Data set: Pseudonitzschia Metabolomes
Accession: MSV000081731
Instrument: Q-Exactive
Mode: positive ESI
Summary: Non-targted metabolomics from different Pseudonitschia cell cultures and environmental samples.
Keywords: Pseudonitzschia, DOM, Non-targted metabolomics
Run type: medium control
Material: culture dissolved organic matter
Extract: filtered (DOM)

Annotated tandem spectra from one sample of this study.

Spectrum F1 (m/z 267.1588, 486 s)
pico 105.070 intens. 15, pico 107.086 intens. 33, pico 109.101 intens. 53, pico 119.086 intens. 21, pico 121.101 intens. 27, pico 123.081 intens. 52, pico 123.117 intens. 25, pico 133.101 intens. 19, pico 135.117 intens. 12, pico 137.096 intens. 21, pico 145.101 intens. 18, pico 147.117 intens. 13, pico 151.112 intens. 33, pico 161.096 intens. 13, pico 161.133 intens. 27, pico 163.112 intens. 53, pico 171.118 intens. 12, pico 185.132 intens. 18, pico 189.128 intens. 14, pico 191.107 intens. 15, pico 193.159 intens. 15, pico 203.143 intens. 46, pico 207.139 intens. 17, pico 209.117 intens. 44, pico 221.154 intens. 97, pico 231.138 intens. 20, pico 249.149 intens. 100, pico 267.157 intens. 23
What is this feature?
Peaks explained: 249.149 C15H21O3+, 221.154 C14H21O2+, 163.112 C11H15O+, 109.101 C8H13+. Composition C15H23O4+; not identified further. Estimated probability 1.00.

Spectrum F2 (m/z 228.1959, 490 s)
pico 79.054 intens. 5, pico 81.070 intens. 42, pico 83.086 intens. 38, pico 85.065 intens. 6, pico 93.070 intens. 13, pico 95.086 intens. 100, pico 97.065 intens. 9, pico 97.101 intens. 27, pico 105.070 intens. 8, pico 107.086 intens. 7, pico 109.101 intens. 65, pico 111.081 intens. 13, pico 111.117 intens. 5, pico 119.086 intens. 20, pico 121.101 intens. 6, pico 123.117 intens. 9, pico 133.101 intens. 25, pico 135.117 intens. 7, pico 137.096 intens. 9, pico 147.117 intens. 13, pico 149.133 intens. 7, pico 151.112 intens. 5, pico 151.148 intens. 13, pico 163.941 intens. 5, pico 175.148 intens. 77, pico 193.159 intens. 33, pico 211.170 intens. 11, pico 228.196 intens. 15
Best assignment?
Peaks explained: 175.148 C13H19+, 109.101 C8H13+, 95.086 C7H11+. Composition C13H26NO2+; not identified further. Estimated probability 1.00.

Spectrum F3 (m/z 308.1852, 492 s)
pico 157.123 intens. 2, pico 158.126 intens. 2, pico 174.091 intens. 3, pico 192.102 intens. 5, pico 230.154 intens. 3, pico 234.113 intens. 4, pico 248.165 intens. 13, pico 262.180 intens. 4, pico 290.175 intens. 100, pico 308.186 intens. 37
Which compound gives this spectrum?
Fragment formulas: 290.175 C17H24NO3+, 262.180 C16H24NO2+, 248.165 C15H22NO2+, 192.102 C11H14NO2+. Ion C17H26NO4+, likely [M+H]+ of C17H25NO4; structure open. Estimated probability 0.93.

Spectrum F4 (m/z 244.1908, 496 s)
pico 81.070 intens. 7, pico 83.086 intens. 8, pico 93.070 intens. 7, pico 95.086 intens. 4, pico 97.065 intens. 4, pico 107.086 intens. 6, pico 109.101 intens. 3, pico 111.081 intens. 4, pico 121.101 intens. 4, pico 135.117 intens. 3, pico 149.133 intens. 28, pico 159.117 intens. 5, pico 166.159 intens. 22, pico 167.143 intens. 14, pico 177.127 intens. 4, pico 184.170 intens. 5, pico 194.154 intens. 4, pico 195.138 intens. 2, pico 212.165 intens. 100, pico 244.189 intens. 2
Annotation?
Fragments: 212.165 C12H22NO2+, 167.143 C11H19O+, 166.159 C11H20N+, 149.133 C11H17+. Ion C13H26NO3+, likely [M+H]+ of C13H25NO3; structure open. Estimated probability 1.00.

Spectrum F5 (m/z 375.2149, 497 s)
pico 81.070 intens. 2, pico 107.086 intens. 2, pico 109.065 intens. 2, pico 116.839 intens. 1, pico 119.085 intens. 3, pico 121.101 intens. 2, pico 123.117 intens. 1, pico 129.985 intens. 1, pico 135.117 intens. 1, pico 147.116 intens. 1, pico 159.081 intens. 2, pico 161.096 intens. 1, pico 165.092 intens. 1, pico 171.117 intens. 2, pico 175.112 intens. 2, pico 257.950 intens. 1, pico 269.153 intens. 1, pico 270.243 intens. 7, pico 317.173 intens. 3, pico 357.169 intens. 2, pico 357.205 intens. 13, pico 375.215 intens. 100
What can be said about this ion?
Peaks explained: 357.205 C20H30NaO4+, 317.173 C17H26NaO4+, 119.085 C9H11+. Ion C20H32NaO5+, likely [M+Na]+ of C20H32O5; structure open. Estimated probability 0.97.

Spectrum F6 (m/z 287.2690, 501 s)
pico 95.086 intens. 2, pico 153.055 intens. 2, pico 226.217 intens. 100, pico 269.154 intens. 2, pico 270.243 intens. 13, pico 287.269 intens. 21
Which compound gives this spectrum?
Fragments: 270.243 C16H32NO2+, 226.217 C14H28NO+. Ion C16H35N2O2+, likely [M+H]+ of C16H34N2O2; structure open. Estimated probability 0.99.
Candidates for C16H34N2O2 [M+H]+, with the chance of each: N-[2-(2-hydroxyethylamino)ethyl]dodecanamide, CCCCCCCCCCCC(=O)NCCNCCO: 46%; something else: 54%

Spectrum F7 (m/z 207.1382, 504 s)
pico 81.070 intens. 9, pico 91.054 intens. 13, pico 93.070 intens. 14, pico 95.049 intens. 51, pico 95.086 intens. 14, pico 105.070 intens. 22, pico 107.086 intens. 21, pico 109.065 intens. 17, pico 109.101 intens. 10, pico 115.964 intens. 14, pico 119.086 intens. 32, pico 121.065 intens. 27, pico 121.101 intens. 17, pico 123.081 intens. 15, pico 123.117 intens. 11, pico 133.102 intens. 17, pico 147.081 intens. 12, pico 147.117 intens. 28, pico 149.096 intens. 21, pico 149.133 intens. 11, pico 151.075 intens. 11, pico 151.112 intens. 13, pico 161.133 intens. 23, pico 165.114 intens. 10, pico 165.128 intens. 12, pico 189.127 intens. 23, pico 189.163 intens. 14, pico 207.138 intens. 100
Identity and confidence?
Peaks explained: 147.117 C11H15+, 119.086 C9H11+, 95.049 C6H7O+. Composition C13H19O2+; not identified further. Estimated probability 1.00.

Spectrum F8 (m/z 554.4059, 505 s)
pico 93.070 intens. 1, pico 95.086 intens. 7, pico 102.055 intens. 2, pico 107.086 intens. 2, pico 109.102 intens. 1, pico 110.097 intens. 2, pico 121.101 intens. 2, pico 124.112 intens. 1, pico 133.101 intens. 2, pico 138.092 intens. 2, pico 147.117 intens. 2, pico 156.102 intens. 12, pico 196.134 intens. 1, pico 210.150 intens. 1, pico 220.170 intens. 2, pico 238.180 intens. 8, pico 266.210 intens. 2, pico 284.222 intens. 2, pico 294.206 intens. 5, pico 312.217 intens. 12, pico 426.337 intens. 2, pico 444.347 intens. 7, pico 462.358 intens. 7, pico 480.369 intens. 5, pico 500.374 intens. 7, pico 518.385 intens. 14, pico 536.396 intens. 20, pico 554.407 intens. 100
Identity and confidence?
Fragments: 536.396 C31H54NO6+, 518.385 C31H52NO5+, 444.347 C28H46NO3+, 312.217 C17H30NO4+, 238.180 C14H24NO2+, 156.102 C8H14NO2+. Ion C31H56NO7+, likely [M+H]+ of C31H55NO7; structure open. Estimated probability 0.89.

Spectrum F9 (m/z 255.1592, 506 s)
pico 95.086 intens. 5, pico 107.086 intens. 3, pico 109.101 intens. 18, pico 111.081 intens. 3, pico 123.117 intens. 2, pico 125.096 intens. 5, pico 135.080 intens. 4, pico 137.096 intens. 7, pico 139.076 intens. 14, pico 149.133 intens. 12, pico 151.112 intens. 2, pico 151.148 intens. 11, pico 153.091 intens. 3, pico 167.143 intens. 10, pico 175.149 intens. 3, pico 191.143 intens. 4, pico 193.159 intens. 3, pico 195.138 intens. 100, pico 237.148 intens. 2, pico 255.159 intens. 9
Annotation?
Fragments: 195.138 C12H19O2+, 139.076 C8H11O2+, 109.101 C8H13+. Composition C14H23O4+; not identified further. Estimated probability 0.99.

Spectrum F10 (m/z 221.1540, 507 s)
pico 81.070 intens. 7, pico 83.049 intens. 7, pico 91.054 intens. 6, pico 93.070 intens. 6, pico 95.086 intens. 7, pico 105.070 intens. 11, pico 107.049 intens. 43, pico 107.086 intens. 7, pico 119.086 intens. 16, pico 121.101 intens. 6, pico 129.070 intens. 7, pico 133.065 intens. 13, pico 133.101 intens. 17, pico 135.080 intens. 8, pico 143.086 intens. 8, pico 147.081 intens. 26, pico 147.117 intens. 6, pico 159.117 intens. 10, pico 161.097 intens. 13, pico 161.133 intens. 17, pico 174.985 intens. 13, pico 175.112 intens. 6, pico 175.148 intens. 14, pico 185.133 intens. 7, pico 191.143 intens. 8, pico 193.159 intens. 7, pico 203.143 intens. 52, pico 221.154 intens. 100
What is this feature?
Peaks explained: 203.143 C14H19O+, 107.049 C7H7O+. Composition C14H21O2+; not identified further. Estimated probability 1.00.

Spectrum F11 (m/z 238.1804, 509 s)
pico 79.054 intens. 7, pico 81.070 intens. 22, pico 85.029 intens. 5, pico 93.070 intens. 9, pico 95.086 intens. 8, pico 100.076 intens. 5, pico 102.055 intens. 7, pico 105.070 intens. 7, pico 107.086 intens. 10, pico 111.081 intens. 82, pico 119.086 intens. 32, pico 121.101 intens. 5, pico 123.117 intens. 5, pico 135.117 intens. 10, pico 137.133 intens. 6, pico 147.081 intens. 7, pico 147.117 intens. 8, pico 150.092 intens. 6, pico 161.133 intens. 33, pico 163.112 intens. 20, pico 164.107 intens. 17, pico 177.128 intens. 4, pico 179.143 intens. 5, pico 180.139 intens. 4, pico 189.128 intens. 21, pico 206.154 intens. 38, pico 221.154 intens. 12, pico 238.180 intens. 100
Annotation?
Fragments: 206.154 C13H20NO+, 161.133 C12H17+, 119.086 C9H11+, 111.081 C7H11O+. Composition C14H24NO2+; not identified further. Estimated probability 0.95.

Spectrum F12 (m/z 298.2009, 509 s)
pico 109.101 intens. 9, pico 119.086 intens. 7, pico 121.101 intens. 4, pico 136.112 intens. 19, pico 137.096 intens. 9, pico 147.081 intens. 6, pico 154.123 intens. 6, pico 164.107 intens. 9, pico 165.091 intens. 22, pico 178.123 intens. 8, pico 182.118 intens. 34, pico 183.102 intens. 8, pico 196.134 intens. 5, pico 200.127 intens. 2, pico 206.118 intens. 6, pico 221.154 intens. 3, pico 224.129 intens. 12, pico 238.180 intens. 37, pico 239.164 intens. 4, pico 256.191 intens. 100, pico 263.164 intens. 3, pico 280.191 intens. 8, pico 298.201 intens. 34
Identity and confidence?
Fragment formulas: 256.191 C14H26NO3+, 238.180 C14H24NO2+. Ion formula probably C16H28NO4+. Estimated probability 0.81.

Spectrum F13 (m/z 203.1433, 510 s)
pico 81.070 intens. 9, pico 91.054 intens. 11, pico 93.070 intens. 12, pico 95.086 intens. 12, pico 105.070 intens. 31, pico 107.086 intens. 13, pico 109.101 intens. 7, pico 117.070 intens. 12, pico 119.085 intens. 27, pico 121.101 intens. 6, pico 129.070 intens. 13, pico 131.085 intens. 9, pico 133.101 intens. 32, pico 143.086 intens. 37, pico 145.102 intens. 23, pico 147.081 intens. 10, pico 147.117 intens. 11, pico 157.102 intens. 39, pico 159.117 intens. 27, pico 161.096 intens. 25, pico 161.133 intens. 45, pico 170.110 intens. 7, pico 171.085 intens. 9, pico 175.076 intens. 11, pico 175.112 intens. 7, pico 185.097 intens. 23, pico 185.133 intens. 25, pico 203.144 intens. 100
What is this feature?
Fragment formulas: 161.133 C12H17+, 157.102 C12H13+, 143.086 C11H11+. Composition C14H19O+; not identified further. Estimated probability 1.00. Co-elutes with F10, which gives this ion as a fragment: possibly formed in the source.

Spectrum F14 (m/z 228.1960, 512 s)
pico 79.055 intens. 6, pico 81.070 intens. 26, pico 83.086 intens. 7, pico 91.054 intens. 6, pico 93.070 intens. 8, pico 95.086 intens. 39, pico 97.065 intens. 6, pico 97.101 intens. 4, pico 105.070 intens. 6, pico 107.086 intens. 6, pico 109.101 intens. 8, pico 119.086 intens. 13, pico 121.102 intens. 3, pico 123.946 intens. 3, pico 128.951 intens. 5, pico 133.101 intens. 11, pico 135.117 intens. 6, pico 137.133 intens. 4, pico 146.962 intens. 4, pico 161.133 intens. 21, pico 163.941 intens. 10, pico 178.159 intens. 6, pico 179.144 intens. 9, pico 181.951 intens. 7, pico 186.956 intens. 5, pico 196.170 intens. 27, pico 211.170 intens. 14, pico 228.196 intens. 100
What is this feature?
Fragment formulas: 196.170 C12H22NO+, 161.133 C12H17+, 95.086 C7H11+, 81.070 C6H9+. Ion C13H26NO2+, likely [M+H]+ of C13H25NO2; structure open. Estimated probability 0.88.

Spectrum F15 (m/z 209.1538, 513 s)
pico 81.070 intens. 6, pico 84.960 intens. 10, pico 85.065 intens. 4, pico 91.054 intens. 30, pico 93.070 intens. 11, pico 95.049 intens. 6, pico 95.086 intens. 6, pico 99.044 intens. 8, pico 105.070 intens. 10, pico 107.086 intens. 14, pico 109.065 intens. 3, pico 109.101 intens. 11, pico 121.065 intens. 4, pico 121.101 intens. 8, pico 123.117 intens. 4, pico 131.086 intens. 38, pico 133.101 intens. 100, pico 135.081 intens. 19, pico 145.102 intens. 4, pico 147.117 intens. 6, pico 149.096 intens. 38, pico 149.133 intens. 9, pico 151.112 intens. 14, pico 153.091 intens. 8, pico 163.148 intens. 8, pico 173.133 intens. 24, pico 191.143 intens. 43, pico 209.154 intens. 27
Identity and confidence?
Composition C13H21O2+; not identified further. Estimated probability 1.00.

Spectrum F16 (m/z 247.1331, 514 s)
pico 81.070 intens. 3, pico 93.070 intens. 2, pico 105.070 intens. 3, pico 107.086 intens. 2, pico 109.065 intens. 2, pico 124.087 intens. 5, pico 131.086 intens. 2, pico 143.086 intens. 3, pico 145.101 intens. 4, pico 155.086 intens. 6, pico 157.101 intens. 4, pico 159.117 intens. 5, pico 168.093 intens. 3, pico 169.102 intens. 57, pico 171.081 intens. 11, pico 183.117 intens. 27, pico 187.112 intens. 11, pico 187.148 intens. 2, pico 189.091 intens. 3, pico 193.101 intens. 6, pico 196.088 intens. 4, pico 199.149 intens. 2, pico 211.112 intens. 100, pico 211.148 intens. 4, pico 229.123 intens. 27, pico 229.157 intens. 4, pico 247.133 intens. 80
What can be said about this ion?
Assigned ions: 211.112 C15H15O+, 183.117 C14H15+, 169.102 C13H13+. Composition C15H19O3+; not identified further. Estimated probability 1.00.

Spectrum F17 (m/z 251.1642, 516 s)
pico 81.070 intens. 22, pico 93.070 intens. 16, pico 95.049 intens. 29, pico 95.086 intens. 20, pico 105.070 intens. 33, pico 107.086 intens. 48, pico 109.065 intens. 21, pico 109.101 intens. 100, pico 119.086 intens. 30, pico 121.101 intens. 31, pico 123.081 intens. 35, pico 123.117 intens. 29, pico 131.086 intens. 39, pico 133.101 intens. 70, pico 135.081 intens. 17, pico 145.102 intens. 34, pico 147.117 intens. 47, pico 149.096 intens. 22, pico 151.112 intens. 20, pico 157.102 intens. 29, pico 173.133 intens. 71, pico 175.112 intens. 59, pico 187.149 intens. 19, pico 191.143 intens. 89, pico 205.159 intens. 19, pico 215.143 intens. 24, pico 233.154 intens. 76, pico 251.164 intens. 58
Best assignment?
Peaks explained: 191.143 C13H19O+, 109.101 C8H13+. Composition C15H23O3+; not identified further. Estimated probability 1.00.

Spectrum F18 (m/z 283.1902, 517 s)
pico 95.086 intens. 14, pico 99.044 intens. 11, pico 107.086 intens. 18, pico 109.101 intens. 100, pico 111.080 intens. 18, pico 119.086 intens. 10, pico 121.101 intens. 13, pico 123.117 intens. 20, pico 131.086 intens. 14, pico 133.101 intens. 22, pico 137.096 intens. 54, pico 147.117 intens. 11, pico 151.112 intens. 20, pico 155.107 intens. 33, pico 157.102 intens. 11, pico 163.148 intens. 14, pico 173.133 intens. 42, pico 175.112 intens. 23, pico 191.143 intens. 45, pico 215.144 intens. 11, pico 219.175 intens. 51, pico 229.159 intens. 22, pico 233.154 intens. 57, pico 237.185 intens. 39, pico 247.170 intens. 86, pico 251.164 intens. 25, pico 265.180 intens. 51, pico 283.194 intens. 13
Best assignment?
Fragments: 247.170 C16H23O2+, 109.101 C8H13+. Composition C16H27O4+; not identified further. Estimated probability 1.00.

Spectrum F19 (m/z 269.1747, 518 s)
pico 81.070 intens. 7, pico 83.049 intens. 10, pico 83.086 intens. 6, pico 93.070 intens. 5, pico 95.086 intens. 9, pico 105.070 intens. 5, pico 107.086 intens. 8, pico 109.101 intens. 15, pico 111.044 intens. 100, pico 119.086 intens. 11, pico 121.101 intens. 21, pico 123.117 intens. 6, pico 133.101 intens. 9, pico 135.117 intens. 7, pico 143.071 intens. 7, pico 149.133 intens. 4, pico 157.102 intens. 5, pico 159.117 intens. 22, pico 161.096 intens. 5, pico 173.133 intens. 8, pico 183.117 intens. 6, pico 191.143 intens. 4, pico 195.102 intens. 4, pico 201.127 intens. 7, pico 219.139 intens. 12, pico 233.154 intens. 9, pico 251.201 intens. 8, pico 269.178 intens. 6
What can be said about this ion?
Assigned ions: 159.117 C12H15+, 121.101 C9H13+, 111.044 C6H7O2+. Ion C15H25O4+, likely [M+H]+ of C15H24O4; structure open. Estimated probability 0.74.

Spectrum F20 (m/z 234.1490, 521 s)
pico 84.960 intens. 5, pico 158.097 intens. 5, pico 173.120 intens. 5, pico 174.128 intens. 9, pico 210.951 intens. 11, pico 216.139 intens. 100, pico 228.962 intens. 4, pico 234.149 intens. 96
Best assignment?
Assigned ions: 216.139 C14H18NO+, 174.128 C12H16N+, 158.097 C11H12N+. Composition C14H20NO2+; not identified further. Estimated probability 0.98.

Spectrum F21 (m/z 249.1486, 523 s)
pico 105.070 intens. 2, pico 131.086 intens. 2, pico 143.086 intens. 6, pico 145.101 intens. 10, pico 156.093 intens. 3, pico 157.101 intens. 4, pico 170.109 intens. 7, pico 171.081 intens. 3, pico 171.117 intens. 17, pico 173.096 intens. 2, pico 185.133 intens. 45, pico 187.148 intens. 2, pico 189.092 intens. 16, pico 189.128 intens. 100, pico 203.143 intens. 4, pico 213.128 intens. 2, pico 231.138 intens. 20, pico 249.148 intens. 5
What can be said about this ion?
Assigned ions: 231.138 C15H19O2+, 189.128 C13H17O+, 185.133 C14H17+, 171.117 C13H15+. Level 3: related to the [M+H]+ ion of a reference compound, CC1C(=O)OC2C1CCC1(C)C(=O)C(=O)C(O)C(C)C21, with -O2 (-31.9898 Da). Ion C15H21O3+, neutral C15H20O3. Probably two oxygens fewer; the site is not known. Treat the relationship as a lead only.

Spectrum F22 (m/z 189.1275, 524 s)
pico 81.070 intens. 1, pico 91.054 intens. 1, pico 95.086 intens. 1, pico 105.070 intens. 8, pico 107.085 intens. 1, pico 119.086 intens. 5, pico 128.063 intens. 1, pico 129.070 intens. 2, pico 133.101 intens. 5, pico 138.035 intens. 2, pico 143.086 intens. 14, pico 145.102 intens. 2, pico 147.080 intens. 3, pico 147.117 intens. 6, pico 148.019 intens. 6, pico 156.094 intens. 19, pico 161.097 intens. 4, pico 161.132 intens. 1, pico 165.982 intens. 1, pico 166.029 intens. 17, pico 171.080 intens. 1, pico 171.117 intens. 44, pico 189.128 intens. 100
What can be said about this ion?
Peaks explained: 171.117 C13H15+, 147.117 C11H15+, 143.086 C11H11+, 105.070 C8H9+. Composition C13H17O+; not identified further. Estimated probability 0.99.
